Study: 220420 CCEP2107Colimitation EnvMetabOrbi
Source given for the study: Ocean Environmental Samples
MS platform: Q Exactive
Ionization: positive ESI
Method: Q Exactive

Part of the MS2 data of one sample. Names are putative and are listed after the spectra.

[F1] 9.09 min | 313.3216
* 142.1592 = 44 C9H20N+
* 172.1698 = 57 C10H22NO+
* 313.3217 = 100 precursor
[F2] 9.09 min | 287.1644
* 83.0494 = 29 C5H7O+
* 107.0857 = 9 C8H11+
* 135.0806 = 10 C9H11O+
* 137.0962 = 10 C9H13O+
* 145.1014 = 9 C11H13+
* 149.0600 = 54 C9H9O2+
* 157.1012 = 12 C12H13+
* 159.1172 = 12 C12H15+
* 171.1170 = 9 C13H15+
* 185.0963 = 9 C13H13O+
* 189.0914 = 9 C12H13O2+ loss of C6H10O
* 199.1122 = 9 C14H15O+ loss of C4H8O2
* 203.1068 = 15 C13H15O2+ loss of C5H8O
* 213.0914 = 11 C14H13O2+ loss of C4H10O
* 213.1281 = 10 C15H17O+ loss of C3H6O2
* 227.1076 = 14 C15H15O2+ loss of C3H8O
* 227.1437 = 20 C16H19O+ loss of C2H4O2
* 229.1231 = 9 C15H17O2+ loss of C3H6O
* 241.1590 = 20 C17H21O+ loss of CH2O2
* 245.1540 = 21 C16H21O2+ loss of C2H2O
* 269.1540 = 31 C18H21O2+ loss of H2O
* 287.1646 = 100 precursor
[F3] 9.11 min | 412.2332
* 93.0701 = 39 C7H9+
* 107.0857 = 62 C8H11+
* 121.1013 = 40 C9H13+
* 133.1010 = 44 C10H13+
* 135.0804 = 40 C9H11O+
* 161.0964 = 41 C11H13O+
* 171.1168 = 41 C13H15+
* 173.0960 = 41 C12H13O+
* 257.1546 = 47
* 267.1382 = 40 C18H19O2+
* 271.1333 = 48
* 285.1488 = 70 C18H21O3+
* 299.1643 = 54 C19H23O3+
* 303.1591 = 41 C18H23O4+
* 313.1436 = 45 C19H21O4+ loss of C2H13NO3
* 317.1746 = 61 C19H25O4+ loss of C2H9NO3
* 331.1562 = 42
* 335.1857 = 47 C19H27O5+ loss of C2H7NO2
* 345.1698 = 86 C20H25O5+ loss of CH9NO2
* 363.1803 = 100 C20H27O6+ loss of CH7NO
* 377.1953 = 74 C21H29O6+ loss of H2O + NH3
* 395.2126 = 41
[F4] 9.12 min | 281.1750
* 107.0857 = 47 C8H11+
* 119.0857 = 42 C9H11+
* 121.1013 = 59 C9H13+
* 133.1013 = 50 C10H13+
* 137.0599 = 100 C8H9O2+
* 145.1013 = 49 C11H13+
* 149.0963 = 46 C10H13O+
* 161.0965 = 47 C11H13O+
* 163.1119 = 63 C11H15O+
* 179.1068 = 71 C11H15O2+
* 189.0913 = 46
* 189.1275 = 42 C13H17O+ loss of C3H8O3
* 191.1067 = 40 C12H15O2+ loss of C4H10O2
* 203.1432 = 37 C14H19O+ loss of C2H6O3
* 205.1227 = 47 C13H17O2+ loss of C3H8O2
* 217.1591 = 81 C15H21O+ loss of CH2O2 + H2O
* 231.1381 = 43 C15H19O2+ loss of CH6O2
* 235.1693 = 58 C15H23O2+ loss of CH2O2
* 245.1539 = 59 C16H21O2+ loss of 2 H2O
* 249.1489 = 83 C15H21O3+ loss of CH4O
* 263.1640 = 62 C16H23O3+ loss of H2O
* 267.1592 = 41 C15H23O4+ loss of CH2
[F5] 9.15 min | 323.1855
* 95.0857 = 66 C7H11+
* 107.0857 = 71 C8H11+
* 109.1014 = 53 C8H13+
* 119.0856 = 67 C9H11+
* 121.1012 = 70 C9H13+
* 133.1014 = 82 C10H13+
* 145.1015 = 50 C11H13+
* 149.0963 = 51 C10H13O+
* 151.1121 = 68 C10H15O+
* 157.1015 = 52 C12H13+
* 171.1170 = 62 C13H15+
* 185.1327 = 56 C14H17+
* 189.0907 = 50 C12H13O2+
* 217.1227 = 48 C14H17O2+
* 231.1381 = 65 C15H19O2+ loss of C3H8O3
* 245.1541 = 100 C16H21O2+ loss of C2H6O3
* 259.1326 = 48 C16H19O3+ loss of C2H8O2
* 263.1646 = 52 C16H23O3+ loss of C2H4O2
* 273.1489 = 52 C17H21O3+ loss of CH6O2
* 291.1595 = 92 C17H23O4+ loss of CH4O
* 305.1752 = 65 C18H25O4+ loss of H2O
* 323.1891 = 49 precursor
[F6] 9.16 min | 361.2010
* 93.0700 = 29 C7H9+
* 107.0856 = 42 C8H11+
* 109.0648 = 31 C7H9O+
* 119.0858 = 35 C9H11+
* 133.1014 = 39 C10H13+
* 135.0807 = 33 C9H11O+
* 149.0964 = 29 C10H13O+
* 157.1015 = 35 C12H13+
* 159.0808 = 30 C11H11O+
* 161.0961 = 29 C11H13O+
* 185.0967 = 33 C13H13O+
* 241.1227 = 29 C16H17O2+
* 269.1192 = 33
* 269.1527 = 32
* 283.1339 = 31 C18H19O3+ loss of C3H10O2
* 283.1701 = 44 C19H23O2+ loss of C2H6O3
* 301.1808 = 32 C19H25O3+ loss of C2H4O2
* 311.1652 = 40 C20H23O3+ loss of CH6O2
* 329.1386 = 33
* 329.1760 = 50 C20H25O4+ loss of CH4O
* 343.1917 = 55 C21H27O4+ loss of H2O
* 361.2014 = 100 precursor
[F7] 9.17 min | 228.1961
* 81.0700 = 40 C6H9+
* 83.0856 = 33 C6H11+
* 93.0699 = 13 C7H9+
* 95.0855 = 100 C7H11+
* 97.0648 = 9 C6H9O+
* 97.1011 = 26 C7H13+
* 105.0699 = 8 C8H9+
* 107.0855 = 8 C8H11+
* 109.1012 = 64 C8H13+
* 111.0804 = 10 C7H11O+
* 119.0855 = 20 C9H11+
* 123.1167 = 8 C9H15+
* 133.1011 = 24 C10H13+ loss of C3H13NO2
* 135.1167 = 7 C10H15+ loss of C3H11NO2
* 137.0960 = 8
* 147.1167 = 13 C11H15+ loss of C2H11NO2
* 149.1324 = 7 C11H17+ loss of C2H9NO2
* 151.1481 = 11 C11H19+ loss of C2H7NO2
* 175.1481 = 67 C13H19+ loss of 2 H2O + NH3
* 193.1586 = 26 C13H21O+ loss of H2O + NH3
* 211.1693 = 8 C13H23O2+ loss of NH3
* 228.1958 = 11 precursor
[F8] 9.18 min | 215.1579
* 83.0857 = 37 C6H11+
* 88.0217 = 27 C3H6NS+
* 95.0856 = 4 C7H11+
* 116.0530 = 100 C5H10NS+ loss of C6H13N
* 142.0685 = 10 C7H12NS+ loss of C4H11N
* 215.1585 = 69 precursor
[F9] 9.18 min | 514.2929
* 86.0966 = 25 C5H12N+
* 104.1071 = 97 C5H14NO+
* 125.0000 = 10 C2H6O4P+
* 184.0736 = 100 C5H15NO4P+
* 496.2825 = 8 C26H43NO6P+ loss of H2O
* 514.2948 = 13 precursor
[F10] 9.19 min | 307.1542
* 93.0700 = 15 C7H9+
* 95.0493 = 26 C6H7O+
* 105.0700 = 18 C8H9+
* 107.0856 = 23 C8H11+
* 109.1013 = 19 C8H13+
* 125.0962 = 15 C8H13O+
* 135.0805 = 24 C9H11O+
* 137.0963 = 30 C9H13O+
* 147.0806 = 15 C10H11O+
* 153.0912 = 24 C9H13O2+
* 173.0963 = 22 C12H13O+
* 179.0705 = 56 C10H11O3+
* 181.0861 = 39 C10H13O3+
* 187.1119 = 36 C13H15O+
* 215.1070 = 70 C14H15O2+ loss of C3H8O3
* 229.1226 = 25 C15H17O2+ loss of C2H6O3
* 233.0811 = 38 C13H13O4+ loss of C4H10O
* 233.1167 = 18 C14H17O3+ loss of C3H6O2
* 257.1174 = 24 C16H17O3+ loss of CH6O2
* 275.1282 = 100 C16H19O4+ loss of CH4O
* 289.1799 = 20
* 307.1542 = 41 precursor
[F11] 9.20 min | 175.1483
* 79.0546 = 7 C6H7+ loss of C7H12
* 81.0701 = 14 C6H9+ loss of C7H10
* 91.0543 = 17 C7H7+ loss of C6H12
* 93.0699 = 14 C7H9+ loss of C6H10
* 95.0856 = 11 C7H11+ loss of C6H8
* 98.9844 = 3
* 105.0701 = 24 C8H9+ loss of C5H10
* 107.0855 = 7 C8H11+ loss of C5H8
* 109.1011 = 3 C8H13+ loss of C5H6
* 117.0700 = 3 C9H9+ loss of C4H10
* 119.0856 = 41 C9H11+ loss of C4H8
* 121.1012 = 4 C9H13+ loss of C4H6
* 129.0699 = 4
* 131.0858 = 4 C10H11+ loss of C3H8
* 133.0646 = 3
* 133.1013 = 40 C10H13+ loss of C3H6
* 142.0777 = 4
* 147.0263 = 5
* 147.0807 = 5
* 147.1169 = 26 C11H15+ loss of C2H4
* 157.1015 = 4
* 175.1483 = 100 precursor
[F12] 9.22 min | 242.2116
* 79.0543 = 3 C6H7+
* 81.0701 = 14 C6H9+
* 83.0858 = 8 C6H11+
* 91.0543 = 4 C7H7+
* 93.0700 = 8 C7H9+
* 95.0856 = 21 C7H11+
* 97.0648 = 4 C6H9O+
* 97.1013 = 4 C7H13+
* 105.0701 = 5 C8H9+
* 107.0856 = 5 C8H11+
* 109.1013 = 15 C8H13+
* 111.0804 = 4 C7H11O+
* 119.0857 = 7 C9H11+
* 121.1015 = 4 C9H13+
* 133.1014 = 9 C10H13+
* 147.1168 = 8 C11H15+ loss of C3H13NO2
* 175.1483 = 12 C13H19+ loss of CH9NO2
* 192.1750 = 4 C13H22N+ loss of CH6O2
* 193.1591 = 5 C13H21O+ loss of CH7NO
* 210.1855 = 29 C13H24NO+ loss of CH4O
* 225.1851 = 12 C14H25O2+ loss of NH3
* 242.2117 = 100 precursor

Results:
F1 (313.3216): C19H41N2O+; most likely C19H40N2O as [M+H]+. No structure assigned. Likely class: Carboxylic acids and derivatives.
Ranked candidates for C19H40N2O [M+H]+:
CCCCCCCCNCCC(=O)NCCCCCCCC (in silico) (0.10)
something else (0.90)
F2 (287.1644): Composition C18H23O3+; not identified further.
F3 (412.2332): C21H34NO7+; most likely C21H30O7 as [M+NH4]+. No structure assigned.
F4 (281.1750): C16H25O4+; most likely C16H24O4 as [M+H]+. No structure assigned.
F5 (323.1855): Composition C18H27O5+; not identified further.
F6 (361.2010): Composition C21H29O5+; not identified further.
F7 (228.1961): Composition C13H26NO2+; not identified further. Likely class: Fatty Acyls.
F8 (215.1579): C11H23N2S+; most likely C11H22N2S as [M+H]+. No structure assigned.
F9 (514.2929): Level 3: LPC 18:5 | C26H44NO7P | [M+H]+.
F10 (307.1542): C17H23O5+; most likely C17H22O5 as [M+H]+. No structure assigned.
F11 (175.1483): Composition C13H19+; not identified further. May be an in-source fragment.
F12 (242.2116): Composition C14H28NO2+; not identified further.
